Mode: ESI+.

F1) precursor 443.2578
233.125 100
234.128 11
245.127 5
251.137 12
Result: Composition C22H36N4NaO4+; not identified further. It comes off at 229 s.

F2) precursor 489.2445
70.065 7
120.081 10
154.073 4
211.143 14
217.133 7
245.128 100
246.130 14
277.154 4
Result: Composition C28H33N4O4+; not identified further. Likely class: Carboxylic acids and derivatives. It comes off at 231 s.
Annotated peaks: 70.065 C4H8N+; 120.081 C8H10N+; 211.143 C11H19N2O2+; 217.133 C13H17N2O+; 245.128 C14H17N2O2+

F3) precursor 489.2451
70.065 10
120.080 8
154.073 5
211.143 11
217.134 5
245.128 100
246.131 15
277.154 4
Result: Composition C28H33N4O4+; not identified further. It comes off at 232 s.
Annotated peaks: 70.065 C4H8N+; 120.080 C8H10N+; 211.143 C11H19N2O2+; 217.134 C13H17N2O+; 245.128 C14H17N2O2+

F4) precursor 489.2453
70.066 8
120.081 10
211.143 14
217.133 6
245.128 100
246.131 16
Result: Composition C28H33N4O4+; not identified further. Likely class: Carboxylic acids and derivatives. It comes off at 233 s.
Annotated peaks: 70.066 C4H8N+; 120.081 C8H10N+; 211.143 C11H19N2O2+; 217.133 C13H17N2O+; 245.128 C14H17N2O2+

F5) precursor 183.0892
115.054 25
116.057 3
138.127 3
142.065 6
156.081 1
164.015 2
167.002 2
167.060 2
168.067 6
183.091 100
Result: [M+H]+ of C12H10N2: Harman, Cc1nccc2c1[nH]c1ccccc12. Likely class: Harmala alkaloids. It comes off at 234 s.
Annotated peaks: 115.054 C9H7+ loss of C3H4N2; 142.065 C10H8N+ loss of C2H3N; 156.081 C11H10N+ loss of HCN; 167.060 C11H7N2+ loss of CH4; 183.091 C12H11N2+ (precursor)
Ranked candidates for C12H10N2 [M+H]+: Harman, Cc1nccc2c1[nH]c1ccccc12 0.91; none of these 0.09

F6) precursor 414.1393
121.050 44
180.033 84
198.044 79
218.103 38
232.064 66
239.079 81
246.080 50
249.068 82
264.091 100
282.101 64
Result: Unknown. It comes off at 243 s.

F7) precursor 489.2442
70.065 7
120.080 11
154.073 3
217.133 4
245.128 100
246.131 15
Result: Composition C28H33N4O4+; not identified further. It comes off at 245 s.
Annotated peaks: 70.065 C4H8N+; 120.080 C8H10N+; 217.133 C13H17N2O+; 245.128 C14H17N2O2+

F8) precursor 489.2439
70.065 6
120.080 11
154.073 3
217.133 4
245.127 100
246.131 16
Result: Composition C28H33N4O4+; not identified further. It comes off at 246 s.
Annotated peaks: 70.065 C4H8N+; 120.080 C8H10N+; 245.127 C14H17N2O2+

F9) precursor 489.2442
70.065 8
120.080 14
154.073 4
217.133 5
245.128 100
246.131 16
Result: Composition C28H33N4O4+; not identified further. Likely class: Carboxylic acids and derivatives. It comes off at 248 s.
Annotated peaks: 70.065 C4H8N+; 120.080 C8H10N+; 217.133 C13H17N2O+; 245.128 C14H17N2O2+

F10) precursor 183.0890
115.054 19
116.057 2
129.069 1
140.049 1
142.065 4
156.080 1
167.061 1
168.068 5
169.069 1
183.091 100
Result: No confident match or formula. It comes off at 252 s.

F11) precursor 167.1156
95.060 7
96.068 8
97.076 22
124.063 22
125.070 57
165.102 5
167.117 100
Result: C9H15N2O+; most likely C9H14N2O as [M+H]+. No structure assigned. Likely class: Diazines. It comes off at 254 s.
Annotated peaks: 95.060 C5H7N2+ loss of C4H8O; 97.076 C5H9N2+ loss of C4H6O; 125.070 C6H9N2O+ loss of C3H6; 167.117 C9H15N2O+ (precursor)
Ranked candidates for C9H14N2O [M+H]+: 3-Isobutyl-2-methoxypyrazine, COc1nccnc1CC(C)C 0.42; 5-methyl-3-(2-methylpropyl)-1H-pyrazin-2-one, Cc1c[nH]c(=O)c(CC(C)C)n1 0.08; 1-methyl-3-(2-methylpropyl)pyrazin-2-one, CC(C)Cc1nccn(C)c1=O 0.05; Cc1cnc(CC(C)C)c(=O)[nH]1 (in silico) 0.03; Cc1ncc(CC(C)C)nc1O (in silico) 0.03; none of these 0.39

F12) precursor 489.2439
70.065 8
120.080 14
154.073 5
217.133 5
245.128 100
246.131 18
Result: Composition C28H33N4O4+; not identified further. Likely class: Carboxylic acids and derivatives. It comes off at 259 s.
Annotated peaks: 70.065 C4H8N+; 120.080 C8H10N+; 217.133 C13H17N2O+; 245.128 C14H17N2O2+

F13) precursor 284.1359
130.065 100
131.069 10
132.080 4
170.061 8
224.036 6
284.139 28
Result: cyclo(L-Trp-L-Pro), O=C1NC(Cc2c[nH]c3ccccc23)C(=O)N2CCCC12 or a close isomer (C16H17N3O2, [M+H]+). Likely class: Carboxylic acids and derivatives. It comes off at 260 s.
Annotated peaks: 130.065 C9H8N+; 132.080 C9H10N+; 170.061 C11H8NO+; 284.139 C16H18N3O2+ (precursor)
Ranked candidates for C16H17N3O2 [M+H]+: cyclo(L-Trp-L-Pro), O=C1NC(Cc2c[nH]c3ccccc23)C(=O)N2CCCC12 0.99; none of these 0.01

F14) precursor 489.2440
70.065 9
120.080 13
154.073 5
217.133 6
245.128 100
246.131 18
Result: Composition C28H33N4O4+; not identified further. Likely class: Carboxylic acids and derivatives. It comes off at 261 s.
Annotated peaks: 70.065 C4H8N+; 120.080 C8H10N+; 217.133 C13H17N2O+; 245.128 C14H17N2O2+

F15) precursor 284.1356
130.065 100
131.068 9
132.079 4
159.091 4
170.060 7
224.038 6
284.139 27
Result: cyclo(L-Trp-L-Pro), O=C1NC(Cc2c[nH]c3ccccc23)C(=O)N2CCCC12 or a close isomer (C16H17N3O2, [M+H]+). It comes off at 261 s.
Annotated peaks: 130.065 C9H8N+; 159.091 C10H11N2+; 170.060 C11H8NO+; 284.139 C16H18N3O2+ (precursor)
Ranked candidates for C16H17N3O2 [M+H]+: cyclo(L-Trp-L-Pro), O=C1NC(Cc2c[nH]c3ccccc23)C(=O)N2CCCC12 0.99; none of these 0.01

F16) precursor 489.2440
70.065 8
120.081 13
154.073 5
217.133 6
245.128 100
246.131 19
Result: Composition C28H33N4O4+; not identified further. It comes off at 262 s.
Annotated peaks: 70.065 C4H8N+; 120.081 C8H10N+; 217.133 C13H17N2O+; 245.128 C14H17N2O2+

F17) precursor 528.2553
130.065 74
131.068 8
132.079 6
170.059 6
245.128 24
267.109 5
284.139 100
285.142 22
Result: Composition C30H34N5O4+; not identified further. Likely class: Carboxylic acids and derivatives. It comes off at 263 s.
Annotated peaks: 130.065 C9H8N+; 132.079 C9H10N+; 170.059 C11H8NO+; 245.128 C14H17N2O2+; 267.109 C11H15N4O4+; 284.139 C16H18N3O2+

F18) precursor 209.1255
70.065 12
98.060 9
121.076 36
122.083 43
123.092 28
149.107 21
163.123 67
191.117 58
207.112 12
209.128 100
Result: Composition C11H17N2O2+; not identified further. It comes off at 265 s.
Annotated peaks: 70.065 C4H8N+; 98.060 C5H8NO+; 121.076 C7H9N2+ loss of C4H8O2; 123.092 C7H11N2+ loss of C4H6O2; 149.107 C9H13N2+ loss of C2H4O2; 163.123 C10H15N2+ loss of CH2O2; 191.117 C11H15N2O+ loss of H2O; 209.128 C11H17N2O2+ (precursor)

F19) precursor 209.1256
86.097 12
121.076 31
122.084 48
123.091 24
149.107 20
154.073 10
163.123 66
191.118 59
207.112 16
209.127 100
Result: Composition C11H17N2O2+; not identified further. It comes off at 266 s.
Annotated peaks: 86.097 C5H12N+; 121.076 C7H9N2+ loss of C4H8O2; 123.091 C7H11N2+ loss of C4H6O2; 149.107 C9H13N2+ loss of C2H4O2; 163.123 C10H15N2+ loss of CH2O2; 191.118 C11H15N2O+ loss of H2O; 209.127 C11H17N2O2+ (precursor)

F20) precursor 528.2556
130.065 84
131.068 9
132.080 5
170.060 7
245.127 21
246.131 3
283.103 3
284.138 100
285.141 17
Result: Composition C30H34N5O4+; not identified further. Likely class: Carboxylic acids and derivatives. It comes off at 269 s.
Annotated peaks: 130.065 C9H8N+; 132.080 C9H10N+; 170.060 C11H8NO+; 245.127 C14H17N2O2+; 284.138 C16H18N3O2+

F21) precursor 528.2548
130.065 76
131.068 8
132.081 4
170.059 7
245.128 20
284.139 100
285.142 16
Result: Composition C30H34N5O4+; not identified further. It comes off at 271 s.
Annotated peaks: 130.065 C9H8N+; 132.081 C9H10N+; 170.059 C11H8NO+; 245.128 C14H17N2O2+; 284.139 C16H18N3O2+

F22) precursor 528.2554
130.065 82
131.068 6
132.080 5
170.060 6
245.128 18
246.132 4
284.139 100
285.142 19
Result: Composition C30H34N5O4+; not identified further. Likely class: Carboxylic acids and derivatives. It comes off at 272 s.
Annotated peaks: 130.065 C9H8N+; 132.080 C9H10N+; 170.060 C11H8NO+; 245.128 C14H17N2O2+; 284.139 C16H18N3O2+

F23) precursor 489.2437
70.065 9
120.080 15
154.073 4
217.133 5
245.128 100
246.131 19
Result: Composition C28H33N4O4+; not identified further. Likely class: Carboxylic acids and derivatives. It comes off at 273 s.
Annotated peaks: 70.065 C4H8N+; 120.080 C8H10N+; 217.133 C13H17N2O+; 245.128 C14H17N2O2+

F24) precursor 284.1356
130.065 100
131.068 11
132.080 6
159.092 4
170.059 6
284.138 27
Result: cyclo(L-Trp-L-Pro), O=C1NC(Cc2c[nH]c3ccccc23)C(=O)N2CCCC12 or a close isomer (C16H17N3O2, [M+H]+). Likely class: Carboxylic acids and derivatives. It comes off at 274 s.
Annotated peaks: 130.065 C9H8N+; 132.080 C9H10N+; 159.092 C10H11N2+; 170.059 C11H8NO+; 284.138 C16H18N3O2+ (precursor)
Ranked candidates for C16H17N3O2 [M+H]+: cyclo(L-Trp-L-Pro), O=C1NC(Cc2c[nH]c3ccccc23)C(=O)N2CCCC12 0.99; none of these 0.01

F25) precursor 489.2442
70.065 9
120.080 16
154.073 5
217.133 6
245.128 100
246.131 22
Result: Composition C28H33N4O4+; not identified further. Likely class: Carboxylic acids and derivatives. It comes off at 275 s.
Annotated peaks: 70.065 C4H8N+; 120.080 C8H10N+; 217.133 C13H17N2O+; 245.128 C14H17N2O2+

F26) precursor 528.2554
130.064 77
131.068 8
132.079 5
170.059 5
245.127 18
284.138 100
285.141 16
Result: Composition C30H34N5O4+; not identified further. Likely class: Carboxylic acids and derivatives. It comes off at 277 s.
Annotated peaks: 130.064 C9H8N+; 132.079 C9H10N+; 170.059 C11H8NO+; 245.127 C14H17N2O2+; 284.138 C16H18N3O2+

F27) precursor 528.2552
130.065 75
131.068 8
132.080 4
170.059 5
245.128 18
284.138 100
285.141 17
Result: Composition C30H34N5O4+; not identified further. Likely class: Carboxylic acids and derivatives. It comes off at 278 s.
Annotated peaks: 130.065 C9H8N+; 132.080 C9H10N+; 170.059 C11H8NO+; 245.128 C14H17N2O2+; 284.138 C16H18N3O2+

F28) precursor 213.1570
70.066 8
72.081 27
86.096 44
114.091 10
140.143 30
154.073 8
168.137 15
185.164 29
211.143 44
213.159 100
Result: Composition C11H21N2O2+; not identified further. It comes off at 279 s.
Annotated peaks: 70.066 C4H8N+; 72.081 C4H10N+; 86.096 C5H12N+; 114.091 C6H12NO+ loss of C5H9NO; 140.143 C9H18N+ loss of C2H3NO2; 168.137 C10H18NO+ loss of CH3NO; 185.164 C10H21N2O+ loss of CO; 213.159 C11H21N2O2+ (precursor)

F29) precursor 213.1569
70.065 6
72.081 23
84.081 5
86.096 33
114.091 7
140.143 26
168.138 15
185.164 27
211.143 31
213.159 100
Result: Composition C11H21N2O2+; not identified further. Likely class: Carboxylic acids and derivatives. It comes off at 281 s.
Annotated peaks: 70.065 C4H8N+; 72.081 C4H10N+; 84.081 C5H10N+; 86.096 C5H12N+; 114.091 C6H12NO+ loss of C5H9NO; 140.143 C9H18N+ loss of C2H3NO2; 168.138 C10H18NO+ loss of CH3NO; 185.164 C10H21N2O+ loss of CO; 213.159 C11H21N2O2+ (precursor)

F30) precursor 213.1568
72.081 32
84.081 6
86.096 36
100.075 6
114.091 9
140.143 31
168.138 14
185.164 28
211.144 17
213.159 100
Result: Composition C11H21N2O2+; not identified further. It comes off at 286 s.
Annotated peaks: 72.081 C4H10N+; 84.081 C5H10N+; 86.096 C5H12N+; 100.075 C5H10NO+; 114.091 C6H12NO+ loss of C5H9NO; 140.143 C9H18N+ loss of C2H3NO2; 168.138 C10H18NO+ loss of CH3NO; 185.164 C10H21N2O+ loss of CO; 213.159 C11H21N2O2+ (precursor)

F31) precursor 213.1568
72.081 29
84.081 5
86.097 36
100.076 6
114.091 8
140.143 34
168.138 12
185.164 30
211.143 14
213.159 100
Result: Composition C11H21N2O2+; not identified further. Likely class: Carboxylic acids and derivatives. It comes off at 287 s.
Annotated peaks: 72.081 C4H10N+; 84.081 C5H10N+; 86.097 C5H12N+; 100.076 C5H10NO+; 114.091 C6H12NO+ loss of C5H9NO; 140.143 C9H18N+ loss of C2H3NO2; 168.138 C10H18NO+ loss of CH3NO; 185.164 C10H21N2O+ loss of CO; 213.159 C11H21N2O2+ (precursor)

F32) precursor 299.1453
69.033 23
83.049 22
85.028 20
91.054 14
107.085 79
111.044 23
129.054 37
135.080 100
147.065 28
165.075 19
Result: C15H23O6+; most likely C15H22O6 as [M+H]+. No structure assigned. It comes off at 297 s.
Annotated peaks: 69.033 C4H5O+; 83.049 C5H7O+; 85.028 C4H5O2+; 91.054 C7H7+; 107.085 C8H11+; 111.044 C6H7O2+; 129.054 C6H9O3+; 135.080 C9H11O+; 147.065 C6H11O4+; 165.075 C6H13O5+
Ranked candidates for C15H22O6 [M+H]+: Cc1ccc(C2OCC(O)C(C(O)C(O)CO)O2)cc1C 0.17; Cc1ccc(C2OC(CO)C(O)C(C(O)CO)O2)cc1C 0.08; Cc1ccc(C2OCC(O)C(C(O)C(O)CO)O2)c(C)c1 0.06; none of these 0.69

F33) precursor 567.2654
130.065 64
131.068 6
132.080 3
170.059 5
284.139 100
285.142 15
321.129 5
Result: Composition C32H35N6O4+; not identified further. It comes off at 297 s.
Annotated peaks: 130.065 C9H8N+; 170.059 C11H8NO+; 284.139 C16H18N3O2+

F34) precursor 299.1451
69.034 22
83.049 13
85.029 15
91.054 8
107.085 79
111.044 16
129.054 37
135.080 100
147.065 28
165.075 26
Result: C15H23O6+; most likely C15H22O6 as [M+H]+. No structure assigned. It comes off at 299 s.
Annotated peaks: 69.034 C4H5O+; 83.049 C5H7O+; 85.029 C4H5O2+; 91.054 C7H7+; 107.085 C8H11+; 111.044 C6H7O2+; 129.054 C6H9O3+; 135.080 C9H11O+; 147.065 C6H11O4+; 165.075 C6H13O5+
Ranked candidates for C15H22O6 [M+H]+: Cc1ccc(C2OCC(O)C(C(O)C(O)CO)O2)cc1C 0.17; Cc1ccc(C2OC(CO)C(O)C(C(O)CO)O2)cc1C 0.08; Cc1ccc(C2OCC(O)C(C(O)C(O)CO)O2)c(C)c1 0.06; none of these 0.69

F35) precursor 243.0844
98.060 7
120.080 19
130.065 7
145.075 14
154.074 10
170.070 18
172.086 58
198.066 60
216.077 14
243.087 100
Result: [M+H]+ of C12H10N4O2: lumichrome, Cc1cc2nc3[nH]c(=O)[nH]c(=O)c3nc2cc1C. Likely class: Pteridines and derivatives. It comes off at 309 s.
Annotated peaks: 130.065 C9H8N+; 145.075 C9H9N2+ loss of C3H2N2O2; 170.070 C10H8N3+ loss of C2H3NO2; 172.086 C10H10N3+ loss of C2HNO2; 198.066 C11H8N3O+ loss of CH3NO; 216.077 C11H10N3O2+ loss of HCN; 243.087 C12H11N4O2+ (precursor)
Ranked candidates for C12H10N4O2 [M+H]+: lumichrome, Cc1cc2nc3[nH]c(=O)[nH]c(=O)c3nc2cc1C 0.91; none of these 0.09

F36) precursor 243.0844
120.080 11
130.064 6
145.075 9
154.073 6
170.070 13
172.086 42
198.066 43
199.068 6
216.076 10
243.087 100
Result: [M+H]+ of C12H10N4O2: lumichrome, Cc1cc2nc3[nH]c(=O)[nH]c(=O)c3nc2cc1C. Likely class: Pteridines and derivatives. It comes off at 310 s.
Annotated peaks: 130.064 C9H8N+; 145.075 C9H9N2+ loss of C3H2N2O2; 170.070 C10H8N3+ loss of C2H3NO2; 172.086 C10H10N3+ loss of C2HNO2; 198.066 C11H8N3O+ loss of CH3NO; 216.076 C11H10N3O2+ loss of HCN; 243.087 C12H11N4O2+ (precursor)
Ranked candidates for C12H10N4O2 [M+H]+: lumichrome, Cc1cc2nc3[nH]c(=O)[nH]c(=O)c3nc2cc1C 0.92; none of these 0.08

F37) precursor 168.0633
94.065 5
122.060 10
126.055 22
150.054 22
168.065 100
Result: C8H10NO3+; most likely C8H9NO3 as [M+H]+. No structure assigned. It comes off at 316 s.
Annotated peaks: 94.065 C6H8N+ loss of C2H2O3; 122.060 C7H8NO+ loss of CH2O2; 126.055 C6H8NO2+ loss of C2H2O; 150.054 C8H8NO2+ loss of H2O; 168.065 C8H10NO3+ (precursor)

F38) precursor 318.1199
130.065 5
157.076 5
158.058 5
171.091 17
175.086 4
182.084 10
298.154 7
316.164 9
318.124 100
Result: Unassigned. It comes off at 339 s.

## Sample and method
Organism or sample type: Burkholderia
MS platform: impact
Preparation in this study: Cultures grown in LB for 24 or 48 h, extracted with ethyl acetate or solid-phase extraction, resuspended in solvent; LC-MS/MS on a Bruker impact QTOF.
Medium: LB
Extract: ethyl acetate
Time: 48 h
Study: Burkholderia trimethoprim LB
